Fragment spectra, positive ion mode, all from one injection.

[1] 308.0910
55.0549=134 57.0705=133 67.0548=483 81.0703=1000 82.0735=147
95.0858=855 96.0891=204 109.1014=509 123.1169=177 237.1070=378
Level 4: C18H14NO4+. It comes off at 493 s.
Peak formulas, by exact mass: m/z 55.0549 C4H7+; m/z 67.0548 C5H7+

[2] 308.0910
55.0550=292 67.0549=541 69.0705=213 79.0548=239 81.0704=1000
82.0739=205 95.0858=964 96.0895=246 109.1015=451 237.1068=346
Formula only (level 4): ion C18H14NO4+; adduct uncertain. It comes off at 495 s.
Peak formulas, by exact mass: m/z 55.0550 C4H7+; m/z 67.0549 C5H7+; m/z 79.0548 C6H7+

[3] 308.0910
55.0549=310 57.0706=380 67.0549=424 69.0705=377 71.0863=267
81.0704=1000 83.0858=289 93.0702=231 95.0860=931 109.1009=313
The ion is best explained as C18H14NO4+. It comes off at 512 s.
Peak formulas, by exact mass: m/z 55.0549 C4H7+; m/z 67.0549 C5H7+

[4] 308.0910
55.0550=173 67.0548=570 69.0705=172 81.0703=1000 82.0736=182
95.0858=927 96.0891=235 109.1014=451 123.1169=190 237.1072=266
Precursor ion composition C18H14NO4+; no structure assigned. It comes off at 492 s.
Peak formulas, by exact mass: m/z 55.0550 C4H7+; m/z 67.0548 C5H7+

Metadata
Organism: Papio
MS platform: Q Exactive
Preparation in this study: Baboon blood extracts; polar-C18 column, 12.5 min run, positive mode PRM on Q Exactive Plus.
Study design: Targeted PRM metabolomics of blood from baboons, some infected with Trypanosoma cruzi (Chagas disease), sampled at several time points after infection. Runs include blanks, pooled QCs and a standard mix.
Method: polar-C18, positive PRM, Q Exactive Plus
Material: blood
Project: Massive UTEP BB Pos PRM 04192019
